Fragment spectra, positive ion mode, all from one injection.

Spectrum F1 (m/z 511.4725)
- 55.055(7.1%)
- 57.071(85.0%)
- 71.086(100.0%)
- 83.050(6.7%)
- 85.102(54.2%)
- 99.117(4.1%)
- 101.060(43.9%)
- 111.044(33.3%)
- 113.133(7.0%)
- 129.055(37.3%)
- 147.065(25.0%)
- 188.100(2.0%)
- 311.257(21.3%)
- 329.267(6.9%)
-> The ion is C32H63O4+. RT = 0.5 min.
Peaks:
m/z 55.055 C4H7+
m/z 57.071 C4H9+
m/z 71.086 C5H11+
m/z 83.050 C5H7O+
m/z 85.102 C6H13+
m/z 99.117 C7H15+
m/z 101.060 C5H9O2+
m/z 111.044 C6H7O2+
m/z 113.133 C8H17+
m/z 129.055 C6H9O3+
m/z 147.065 C6H11O4+
m/z 311.257 C19H35O3+

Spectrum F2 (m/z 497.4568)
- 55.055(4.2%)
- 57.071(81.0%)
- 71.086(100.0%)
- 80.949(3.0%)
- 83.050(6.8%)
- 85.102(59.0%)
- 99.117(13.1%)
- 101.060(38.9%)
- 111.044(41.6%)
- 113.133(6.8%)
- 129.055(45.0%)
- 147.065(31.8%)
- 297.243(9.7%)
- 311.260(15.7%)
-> The ion is C31H61O4+. Likely class: Fatty Acyls. RT = 0.5 min.
Peaks:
m/z 55.055 C4H7+
m/z 57.071 C4H9+
m/z 71.086 C5H11+
m/z 83.050 C5H7O+
m/z 85.102 C6H13+
m/z 99.117 C7H15+
m/z 101.060 C5H9O2+
m/z 111.044 C6H7O2+
m/z 113.133 C8H17+
m/z 129.055 C6H9O3+
m/z 147.065 C6H11O4+
m/z 297.243 C18H33O3+
m/z 311.260 C19H35O3+

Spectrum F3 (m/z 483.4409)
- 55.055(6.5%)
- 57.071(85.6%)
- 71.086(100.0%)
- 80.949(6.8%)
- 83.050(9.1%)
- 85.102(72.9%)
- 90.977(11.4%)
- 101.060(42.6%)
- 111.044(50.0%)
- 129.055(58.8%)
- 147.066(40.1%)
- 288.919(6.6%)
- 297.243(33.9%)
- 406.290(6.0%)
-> Likely formula C30H58O4 ([M+H]+, ion C30H59O4+). Likely class: Fatty Acyls. RT = 0.5 min.
Peaks:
m/z 55.055 C4H7+
m/z 57.071 C4H9+
m/z 71.086 C5H11+
m/z 83.050 C5H7O+
m/z 85.102 C6H13+
m/z 101.060 C5H9O2+
m/z 111.044 C6H7O2+
m/z 129.055 C6H9O3+
m/z 147.066 C6H11O4+
m/z 297.243 C18H33O3+
Candidates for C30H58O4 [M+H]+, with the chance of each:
bis(10-methylundecyl) hexanedioate, CC(C)CCCCCCCCCOC(=O)CCCCC(=O)OCCCCCCCCCC(C)C 24%
didodecyl hexanedioate, CCCCCCCCCCCCOC(=O)CCCCC(=O)OCCCCCCCCCCCC 9%
bis(2-ethyldecyl) hexanedioate, CCCCCCCCC(CC)COC(=O)CCCCC(=O)OCC(CC)CCCCCCCC 5%
bis(2-butyloctyl) hexanedioate, CCCCCCC(CCCC)COC(=O)CCCCC(=O)OCC(CCCC)CCCCCC 4%
none of these 58%

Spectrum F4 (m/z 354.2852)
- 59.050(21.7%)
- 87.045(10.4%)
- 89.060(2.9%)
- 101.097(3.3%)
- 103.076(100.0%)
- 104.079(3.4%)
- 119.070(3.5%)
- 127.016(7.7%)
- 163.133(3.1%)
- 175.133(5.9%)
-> Likely formula C17H36O6 ([M+NH4]+, ion C17H40NO6+). Likely class: Organooxygen compounds. RT = 0.6 min.
Peaks:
m/z 59.050 C3H7O+
m/z 87.045 C4H7O2+
m/z 103.076 C5H11O2+
m/z 175.133 C9H19O3+
Candidates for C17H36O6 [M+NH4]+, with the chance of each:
CCCCOCCOCCOCOCCOCCOCCCC 42%
none of these 58%

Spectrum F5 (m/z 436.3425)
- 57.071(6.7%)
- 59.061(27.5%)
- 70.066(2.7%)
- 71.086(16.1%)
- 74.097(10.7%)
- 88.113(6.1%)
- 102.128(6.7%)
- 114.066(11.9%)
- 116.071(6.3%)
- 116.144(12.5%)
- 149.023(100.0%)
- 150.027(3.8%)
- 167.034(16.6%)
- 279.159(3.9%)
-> Likely formula C26H42O4 ([M+NH4]+, ion C26H46NO4+). RT = 0.6 min.
Peaks:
m/z 57.071 C4H9+
m/z 71.086 C5H11+
m/z 149.023 C8H5O3+
m/z 167.034 C8H7O4+

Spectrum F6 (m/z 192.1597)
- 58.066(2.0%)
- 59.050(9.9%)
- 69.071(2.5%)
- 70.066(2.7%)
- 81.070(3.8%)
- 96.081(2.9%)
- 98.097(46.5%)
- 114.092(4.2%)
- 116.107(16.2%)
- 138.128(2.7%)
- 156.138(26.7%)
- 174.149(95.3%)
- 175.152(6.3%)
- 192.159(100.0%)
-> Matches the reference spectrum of Triisopropanolamine. Formula C9H21NO3, ion [M+H]+, structure CC(O)CN(CC(C)O)CC(C)O. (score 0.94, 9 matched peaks). RT = 0.6 min.
Peaks:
m/z 59.050 C3H7O+
m/z 81.070 C6H9+
m/z 96.081 C6H10N+ (C3H12O3 lost)
m/z 98.097 C6H12N+ (C3H10O3 lost)
m/z 114.092 C6H12NO+ (C3H10O2 lost)
m/z 116.107 C6H14NO+ (C3H8O2 lost)
m/z 138.128 C9H16N+ (3 H2O lost)
m/z 156.138 C9H18NO+ (2 H2O lost)
m/z 174.149 C9H20NO2+ (H2O lost)
m/z 192.159 precursor

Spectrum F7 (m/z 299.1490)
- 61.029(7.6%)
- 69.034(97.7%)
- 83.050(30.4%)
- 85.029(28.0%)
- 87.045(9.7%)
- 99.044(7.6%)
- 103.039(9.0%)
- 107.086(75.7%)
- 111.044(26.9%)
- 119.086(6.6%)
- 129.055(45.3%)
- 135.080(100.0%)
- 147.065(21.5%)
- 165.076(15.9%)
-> Likely formula C15H22O6 ([M+H]+, ion C15H23O6+). RT = 0.6 min.
Peaks:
m/z 61.029 C2H5O2+
m/z 69.034 C4H5O+
m/z 83.050 C5H7O+
m/z 85.029 C4H5O2+
m/z 87.045 C4H7O2+
m/z 99.044 C5H7O2+
m/z 103.039 C4H7O3+
m/z 107.086 C8H11+
m/z 111.044 C6H7O2+
m/z 119.086 C9H11+
m/z 129.055 C6H9O3+
m/z 135.080 C9H11O+
m/z 147.065 C6H11O4+
m/z 165.076 C6H13O5+
Candidates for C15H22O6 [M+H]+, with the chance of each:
Cc1ccc(C2OCC(O)C(C(O)C(O)CO)O2)cc1C 14%
Cc1ccc(C2OC(CO)C(O)C(C(O)CO)O2)cc1C 11%
Cc1ccc(C2OCC(O)C(C(O)C(O)CO)O2)c(C)c1 5%
none of these 70%

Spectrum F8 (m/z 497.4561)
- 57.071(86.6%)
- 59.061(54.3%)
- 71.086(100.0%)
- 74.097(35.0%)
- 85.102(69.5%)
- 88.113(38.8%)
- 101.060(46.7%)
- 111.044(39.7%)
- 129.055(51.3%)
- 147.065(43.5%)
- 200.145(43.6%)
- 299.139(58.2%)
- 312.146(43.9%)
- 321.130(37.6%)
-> The ion is C31H61O4+. Likely class: Fatty Acyls. RT = 0.7 min.
Peaks:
m/z 57.071 C4H9+
m/z 71.086 C5H11+
m/z 85.102 C6H13+
m/z 101.060 C5H9O2+
m/z 111.044 C6H7O2+
m/z 129.055 C6H9O3+
m/z 147.065 C6H11O4+

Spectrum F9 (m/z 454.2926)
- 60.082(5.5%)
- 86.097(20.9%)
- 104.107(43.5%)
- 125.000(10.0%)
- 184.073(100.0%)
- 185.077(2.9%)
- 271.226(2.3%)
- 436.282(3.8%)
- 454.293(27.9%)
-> Level 3: LPC 13:0 | C21H44NO7P | [M+H]+. RT = 0.9 min.
Peaks:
m/z 60.082 C3H10N+
m/z 86.097 C5H12N+
m/z 104.107 C5H14NO+
m/z 125.000 C2H6O4P+
m/z 454.293 precursor

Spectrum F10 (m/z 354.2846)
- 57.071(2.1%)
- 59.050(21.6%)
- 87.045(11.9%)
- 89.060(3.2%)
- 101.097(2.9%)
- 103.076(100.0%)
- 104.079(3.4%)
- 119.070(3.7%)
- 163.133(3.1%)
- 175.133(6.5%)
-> Likely formula C17H36O6 ([M+NH4]+, ion C17H40NO6+). Likely class: Organooxygen compounds. RT = 0.9 min.
Peaks:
m/z 59.050 C3H7O+
m/z 87.045 C4H7O2+
m/z 103.076 C5H11O2+
m/z 175.133 C9H19O3+
Candidates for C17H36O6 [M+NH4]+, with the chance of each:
CCCCOCCOCCOCOCCOCCOCCCC 42%
none of these 58%

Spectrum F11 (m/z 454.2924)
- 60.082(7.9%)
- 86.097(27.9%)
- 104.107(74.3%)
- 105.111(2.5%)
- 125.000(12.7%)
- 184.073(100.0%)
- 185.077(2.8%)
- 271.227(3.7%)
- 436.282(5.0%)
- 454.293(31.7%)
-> lysophosphatidylcholine; LPC 13:0; C21H44NO7P; [M+H]+. RT = 1.0 min.
Peaks:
m/z 60.082 C3H10N+
m/z 86.097 C5H12N+
m/z 104.107 C5H14NO+
m/z 125.000 C2H6O4P+
m/z 436.282 C21H43NO6P+ (H2O lost)
m/z 454.293 precursor

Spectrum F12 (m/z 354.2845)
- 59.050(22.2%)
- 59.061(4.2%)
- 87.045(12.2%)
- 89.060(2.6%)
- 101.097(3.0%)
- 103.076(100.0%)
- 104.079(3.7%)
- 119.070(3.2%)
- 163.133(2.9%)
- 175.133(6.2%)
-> Likely formula C17H36O6 ([M+NH4]+, ion C17H40NO6+). Likely class: Organooxygen compounds. RT = 1.1 min.
Peaks:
m/z 59.050 C3H7O+
m/z 87.045 C4H7O2+
m/z 103.076 C5H11O2+
m/z 175.133 C9H19O3+
Candidates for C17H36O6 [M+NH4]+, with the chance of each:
CCCCOCCOCCOCOCCOCCOCCCC 42%
none of these 58%

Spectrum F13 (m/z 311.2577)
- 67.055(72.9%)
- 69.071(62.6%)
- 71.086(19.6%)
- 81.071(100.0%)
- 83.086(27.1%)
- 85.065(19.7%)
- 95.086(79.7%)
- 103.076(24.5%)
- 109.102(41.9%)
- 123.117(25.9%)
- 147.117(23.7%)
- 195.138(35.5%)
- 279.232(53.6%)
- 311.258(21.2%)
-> The ion is C19H35O3+. RT = 1.1 min.
Peaks:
m/z 67.055 C5H7+
m/z 69.071 C5H9+
m/z 71.086 C5H11+
m/z 81.071 C6H9+
m/z 83.086 C6H11+
m/z 85.065 C5H9O+
m/z 95.086 C7H11+
m/z 103.076 C5H11O2+
m/z 109.102 C8H13+
m/z 123.117 C9H15+
m/z 147.117 C11H15+
m/z 195.138 C12H19O2+
m/z 279.232 C18H31O2+ (CH4O lost)
m/z 311.258 precursor

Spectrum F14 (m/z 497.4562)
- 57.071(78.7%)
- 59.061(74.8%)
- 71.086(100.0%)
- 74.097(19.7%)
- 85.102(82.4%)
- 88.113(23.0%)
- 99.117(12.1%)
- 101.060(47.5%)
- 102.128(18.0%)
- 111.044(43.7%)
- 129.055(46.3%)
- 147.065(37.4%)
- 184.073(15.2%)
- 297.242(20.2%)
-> The ion is C31H61O4+. Likely class: Fatty Acyls. RT = 1.1 min.
Peaks:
m/z 57.071 C4H9+
m/z 71.086 C5H11+
m/z 85.102 C6H13+
m/z 99.117 C7H15+
m/z 101.060 C5H9O2+
m/z 111.044 C6H7O2+
m/z 129.055 C6H9O3+
m/z 147.065 C6H11O4+
m/z 297.242 C18H33O3+

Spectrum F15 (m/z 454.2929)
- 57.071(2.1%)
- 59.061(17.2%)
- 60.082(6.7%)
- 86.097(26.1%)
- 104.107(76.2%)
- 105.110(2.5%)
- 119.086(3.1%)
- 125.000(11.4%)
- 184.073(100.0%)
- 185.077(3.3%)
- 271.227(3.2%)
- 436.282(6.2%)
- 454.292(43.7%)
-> lysophosphatidylcholine; LPC 13:0; C21H44NO7P; [M+H]+. RT = 1.2 min.
Peaks:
m/z 60.082 C3H10N+
m/z 86.097 C5H12N+
m/z 104.107 C5H14NO+
m/z 125.000 C2H6O4P+
m/z 436.282 C21H43NO6P+ (H2O lost)
m/z 454.292 precursor

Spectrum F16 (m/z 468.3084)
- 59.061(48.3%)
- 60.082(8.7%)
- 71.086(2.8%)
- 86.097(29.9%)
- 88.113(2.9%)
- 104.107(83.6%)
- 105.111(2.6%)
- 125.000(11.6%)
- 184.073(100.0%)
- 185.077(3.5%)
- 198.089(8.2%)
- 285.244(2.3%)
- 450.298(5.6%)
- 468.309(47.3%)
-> Level 3: LPC 14:0 | C22H46NO7P | [M+H]+. RT = 1.2 min.
Peaks:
m/z 60.082 C3H10N+
m/z 86.097 C5H12N+
m/z 104.107 C5H14NO+
m/z 125.000 C2H6O4P+
m/z 198.089 C6H17NO4P+
m/z 450.298 C22H45NO6P+ (H2O lost)
m/z 468.309 precursor

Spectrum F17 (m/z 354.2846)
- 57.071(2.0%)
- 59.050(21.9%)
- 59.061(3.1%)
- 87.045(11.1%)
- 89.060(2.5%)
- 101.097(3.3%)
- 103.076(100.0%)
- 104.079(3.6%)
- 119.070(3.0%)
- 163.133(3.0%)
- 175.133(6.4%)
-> Likely formula C17H36O6 ([M+NH4]+, ion C17H40NO6+). Likely class: Organooxygen compounds. RT = 1.2 min.
Peaks:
m/z 59.050 C3H7O+
m/z 87.045 C4H7O2+
m/z 103.076 C5H11O2+
m/z 175.133 C9H19O3+
Candidates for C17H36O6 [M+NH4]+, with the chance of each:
CCCCOCCOCCOCOCCOCCOCCCC 42%
none of these 58%

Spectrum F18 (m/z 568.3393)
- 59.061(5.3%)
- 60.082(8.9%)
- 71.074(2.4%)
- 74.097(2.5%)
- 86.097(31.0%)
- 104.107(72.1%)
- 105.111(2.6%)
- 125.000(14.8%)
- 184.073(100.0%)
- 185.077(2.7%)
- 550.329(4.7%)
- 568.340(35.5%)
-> LPC 22:6, C30H50NO7P, [M+H]+; lysophosphatidylcholine by its class-specific fragments. RT = 1.2 min.
Peaks:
m/z 60.082 C3H10N+
m/z 86.097 C5H12N+
m/z 104.107 C5H14NO+
m/z 125.000 C2H6O4P+
m/z 550.329 C30H49NO6P+ (H2O lost)
m/z 568.340 precursor

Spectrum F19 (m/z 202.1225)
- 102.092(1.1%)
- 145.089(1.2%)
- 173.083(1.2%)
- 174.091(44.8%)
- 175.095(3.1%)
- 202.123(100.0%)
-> The ion is C13H16NO+. Likely class: Quinolines and derivatives. RT = 1.2 min.
Peaks:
m/z 174.091 C11H12NO+ (C2H4 lost)
m/z 202.123 precursor

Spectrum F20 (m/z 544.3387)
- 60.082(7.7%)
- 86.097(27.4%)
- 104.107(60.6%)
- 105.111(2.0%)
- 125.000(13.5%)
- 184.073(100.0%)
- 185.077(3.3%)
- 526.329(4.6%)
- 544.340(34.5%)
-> [M+H]+ of LPC 20:4, C28H50NO7P (rule-based lipid annotation). The chain is known only by its carbons and double bonds. RT = 1.3 min.
Peaks:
m/z 60.082 C3H10N+
m/z 86.097 C5H12N+
m/z 104.107 C5H14NO+
m/z 125.000 C2H6O4P+
m/z 526.329 C28H49NO6P+ (H2O lost)
m/z 544.340 precursor

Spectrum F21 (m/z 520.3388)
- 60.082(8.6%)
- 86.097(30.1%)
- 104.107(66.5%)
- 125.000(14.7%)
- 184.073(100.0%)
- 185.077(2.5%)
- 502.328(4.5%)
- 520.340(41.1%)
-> Lipid: LPC 18:2 (C26H50NO7P, [M+H]+). RT = 1.3 min.
Peaks:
m/z 60.082 C3H10N+
m/z 86.097 C5H12N+
m/z 104.107 C5H14NO+
m/z 125.000 C2H6O4P+
m/z 502.328 C26H49NO6P+ (H2O lost)
m/z 520.340 precursor

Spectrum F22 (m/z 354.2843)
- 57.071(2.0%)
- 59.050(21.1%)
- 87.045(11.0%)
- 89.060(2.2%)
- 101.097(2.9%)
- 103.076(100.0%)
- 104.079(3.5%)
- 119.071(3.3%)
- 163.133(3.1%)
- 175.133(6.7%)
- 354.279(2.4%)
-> Likely formula C17H36O6 ([M+NH4]+, ion C17H40NO6+). Likely class: Organooxygen compounds. RT = 1.4 min.
Peaks:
m/z 59.050 C3H7O+
m/z 87.045 C4H7O2+
m/z 103.076 C5H11O2+
m/z 175.133 C9H19O3+
Candidates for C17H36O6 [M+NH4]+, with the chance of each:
CCCCOCCOCCOCOCCOCCOCCCC 42%
none of these 58%

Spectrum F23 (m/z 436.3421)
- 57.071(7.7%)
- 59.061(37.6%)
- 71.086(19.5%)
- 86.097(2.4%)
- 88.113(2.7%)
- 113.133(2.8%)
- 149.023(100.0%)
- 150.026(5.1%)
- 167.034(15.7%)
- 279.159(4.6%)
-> Likely formula C26H42O4 ([M+NH4]+, ion C26H46NO4+). RT = 1.4 min.
Peaks:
m/z 57.071 C4H9+
m/z 71.086 C5H11+
m/z 149.023 C8H5O3+
m/z 167.034 C8H7O4+
m/z 279.159 C16H23O4+

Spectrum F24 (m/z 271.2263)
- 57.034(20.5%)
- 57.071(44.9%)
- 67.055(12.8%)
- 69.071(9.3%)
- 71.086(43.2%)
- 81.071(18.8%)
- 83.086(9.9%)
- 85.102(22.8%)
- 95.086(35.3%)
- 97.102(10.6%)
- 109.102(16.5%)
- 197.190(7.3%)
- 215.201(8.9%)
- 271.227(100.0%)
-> The ion is C16H31O3+. Likely class: Glycerolipids. Possibly formed in the source. RT = 1.4 min.
Peaks:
m/z 57.034 C3H5O+
m/z 57.071 C4H9+
m/z 67.055 C5H7+
m/z 69.071 C5H9+
m/z 71.086 C5H11+
m/z 81.071 C6H9+
m/z 83.086 C6H11+
m/z 85.102 C6H13+
m/z 95.086 C7H11+
m/z 97.102 C7H13+
m/z 109.102 C8H13+
m/z 197.190 C13H25O+ (C3H6O2 lost)
m/z 215.201 C13H27O2+ (C3H4O lost)
m/z 271.227 precursor

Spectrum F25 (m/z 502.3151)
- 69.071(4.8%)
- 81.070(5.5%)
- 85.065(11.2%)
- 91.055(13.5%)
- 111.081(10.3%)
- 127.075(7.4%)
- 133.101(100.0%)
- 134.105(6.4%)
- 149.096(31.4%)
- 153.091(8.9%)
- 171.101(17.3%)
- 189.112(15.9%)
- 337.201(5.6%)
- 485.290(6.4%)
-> Level 3: C29H40O6 | [M+NH4]+ | CCCc1ccc(C2OC(C(O)CO)C3OC(c4ccc(CCC)cc4)OC(CCC)C3O2)cc1 or isomer. (Benzenoids > Benzene and substituted derivatives). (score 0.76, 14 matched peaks). RT = 1.5 min.
Peaks:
m/z 85.065 C5H9O+
m/z 91.055 C7H7+
m/z 133.101 C10H13+
m/z 149.096 C10H13O+
m/z 153.091 C9H13O2+
m/z 171.101 C9H15O3+
m/z 189.112 C9H17O4+
m/z 485.290 C29H41O6+ (NH3 lost)

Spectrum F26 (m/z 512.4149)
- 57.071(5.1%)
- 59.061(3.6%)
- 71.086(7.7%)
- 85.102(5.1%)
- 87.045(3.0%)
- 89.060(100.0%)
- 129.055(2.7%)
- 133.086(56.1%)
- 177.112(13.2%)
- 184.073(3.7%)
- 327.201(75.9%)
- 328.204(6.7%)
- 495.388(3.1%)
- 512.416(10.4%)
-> Likely formula C26H54O8 ([M+NH4]+, ion C26H58NO8+). Likely class: Organooxygen compounds. RT = 1.5 min.
Peaks:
m/z 57.071 C4H9+
m/z 71.086 C5H11+
m/z 85.102 C6H13+
m/z 89.060 C4H9O2+
m/z 133.086 C6H13O3+
m/z 177.112 C8H17O4+
m/z 327.201 C14H31O8+
m/z 512.416 precursor
Candidates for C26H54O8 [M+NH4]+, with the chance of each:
Dodecylheptaglycol, CCCCCCCCCCCCOCCOCCOCCOCCOCCOCCOCCO 30%
CCCCCCCCCCC(C)OCCOCCOCCOCCOCCOCCOCCO (in silico) 5%
none of these 65%

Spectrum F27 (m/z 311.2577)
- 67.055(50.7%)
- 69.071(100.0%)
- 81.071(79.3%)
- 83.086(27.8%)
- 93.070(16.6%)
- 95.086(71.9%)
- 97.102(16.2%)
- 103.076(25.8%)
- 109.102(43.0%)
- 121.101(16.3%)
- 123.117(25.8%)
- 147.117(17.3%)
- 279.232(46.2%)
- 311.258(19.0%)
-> The ion is C19H35O3+. RT = 1.5 min.
Peaks:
m/z 67.055 C5H7+
m/z 69.071 C5H9+
m/z 81.071 C6H9+
m/z 83.086 C6H11+
m/z 93.070 C7H9+
m/z 95.086 C7H11+
m/z 97.102 C7H13+
m/z 103.076 C5H11O2+
m/z 109.102 C8H13+
m/z 121.101 C9H13+
m/z 123.117 C9H15+
m/z 147.117 C11H15+
m/z 279.232 C18H31O2+ (CH4O lost)
m/z 311.258 precursor

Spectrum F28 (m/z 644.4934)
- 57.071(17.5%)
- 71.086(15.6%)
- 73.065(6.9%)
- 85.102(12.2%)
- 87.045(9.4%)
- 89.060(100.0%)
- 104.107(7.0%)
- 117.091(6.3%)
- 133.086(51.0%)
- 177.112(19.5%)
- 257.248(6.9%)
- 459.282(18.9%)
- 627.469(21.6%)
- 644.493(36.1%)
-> The ion is C32H70NO11+. Likely class: Organooxygen compounds. RT = 1.5 min.
Peaks:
m/z 57.071 C4H9+
m/z 71.086 C5H11+
m/z 73.065 C4H9O+
m/z 85.102 C6H13+
m/z 87.045 C4H7O2+
m/z 89.060 C4H9O2+
m/z 117.091 C6H13O2+
m/z 133.086 C6H13O3+
m/z 177.112 C8H17O4+
m/z 257.248 C16H33O2+
m/z 459.282 C20H43O11+
m/z 627.469 C32H67O11+ (NH3 lost)
m/z 644.493 precursor

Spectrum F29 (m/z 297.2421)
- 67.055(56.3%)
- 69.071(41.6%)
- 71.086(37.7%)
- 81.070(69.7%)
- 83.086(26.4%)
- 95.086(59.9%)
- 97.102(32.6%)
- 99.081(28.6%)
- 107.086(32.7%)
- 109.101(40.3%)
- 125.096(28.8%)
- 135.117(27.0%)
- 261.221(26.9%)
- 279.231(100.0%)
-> The ion is C18H33O3+. RT = 1.5 min.
Peaks:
m/z 67.055 C5H7+
m/z 69.071 C5H9+
m/z 71.086 C5H11+
m/z 81.070 C6H9+
m/z 83.086 C6H11+
m/z 95.086 C7H11+
m/z 97.102 C7H13+
m/z 99.081 C6H11O+
m/z 107.086 C8H11+
m/z 109.101 C8H13+
m/z 125.096 C8H13O+
m/z 135.117 C10H15+
m/z 261.221 C18H29O+ (2 H2O lost)
m/z 279.231 C18H31O2+ (H2O lost)

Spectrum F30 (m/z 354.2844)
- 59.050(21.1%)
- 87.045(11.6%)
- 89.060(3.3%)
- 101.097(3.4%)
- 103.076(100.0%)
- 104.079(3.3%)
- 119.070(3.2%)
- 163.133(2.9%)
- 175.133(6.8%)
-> Likely formula C17H36O6 ([M+NH4]+, ion C17H40NO6+). Likely class: Organooxygen compounds. RT = 1.6 min.
Peaks:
m/z 59.050 C3H7O+
m/z 87.045 C4H7O2+
m/z 103.076 C5H11O2+
m/z 175.133 C9H19O3+
Candidates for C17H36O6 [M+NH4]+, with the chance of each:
CCCCOCCOCCOCOCCOCCOCCCC 42%
none of these 58%

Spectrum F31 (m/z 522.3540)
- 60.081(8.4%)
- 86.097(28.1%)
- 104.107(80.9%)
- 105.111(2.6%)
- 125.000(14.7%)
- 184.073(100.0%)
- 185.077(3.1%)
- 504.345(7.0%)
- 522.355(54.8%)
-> Fragments are those of a lysophosphatidylcholine. Mass fits LPC 18:1, C26H52NO7P, as [M+H]+. RT = 1.6 min.
Peaks:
m/z 60.081 C3H10N+
m/z 86.097 C5H12N+
m/z 104.107 C5H14NO+
m/z 125.000 C2H6O4P+
m/z 504.345 C26H51NO6P+ (H2O lost)
m/z 522.355 precursor

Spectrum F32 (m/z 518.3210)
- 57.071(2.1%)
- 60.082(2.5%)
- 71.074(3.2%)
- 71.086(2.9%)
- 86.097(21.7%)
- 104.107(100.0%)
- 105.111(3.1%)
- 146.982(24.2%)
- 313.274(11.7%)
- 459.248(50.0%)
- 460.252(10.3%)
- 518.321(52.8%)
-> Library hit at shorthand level: LPC 16:0 | C24H50NO7P | [M+Na]+. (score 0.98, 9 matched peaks). RT = 1.6 min.
Peaks:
m/z 57.071 C4H9+
m/z 60.082 C3H10N+
m/z 71.086 C5H11+
m/z 86.097 C5H12N+
m/z 104.107 C5H14NO+
m/z 146.982 C2H5NaO4P+
m/z 313.274 C19H37O3+
m/z 459.248 C21H41NaO7P+ (C3H9N lost)
m/z 518.321 precursor

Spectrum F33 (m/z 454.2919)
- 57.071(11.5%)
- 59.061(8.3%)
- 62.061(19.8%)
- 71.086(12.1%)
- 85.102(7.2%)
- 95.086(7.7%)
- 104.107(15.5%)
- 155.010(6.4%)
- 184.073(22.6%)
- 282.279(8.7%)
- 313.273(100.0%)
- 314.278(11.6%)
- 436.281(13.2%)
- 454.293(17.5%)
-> The ion is C21H45NO7P+. Likely class: Glycerophospholipids. RT = 1.6 min.
Peaks:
m/z 57.071 C4H9+
m/z 62.061 C2H8NO+
m/z 71.086 C5H11+
m/z 85.102 C6H13+
m/z 95.086 C7H11+
m/z 104.107 C5H14NO+
m/z 155.010 C3H8O5P+
m/z 282.279 C18H36NO+
m/z 313.273 C19H37O3+
m/z 436.281 C21H43NO6P+ (H2O lost)
m/z 454.293 precursor

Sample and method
Source: Homo sapiens
Preparation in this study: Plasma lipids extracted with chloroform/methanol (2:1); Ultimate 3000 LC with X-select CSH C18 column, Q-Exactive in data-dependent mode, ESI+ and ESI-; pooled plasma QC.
Sample: material: plasma; extract: chloroform/methanol (2:1)
Title: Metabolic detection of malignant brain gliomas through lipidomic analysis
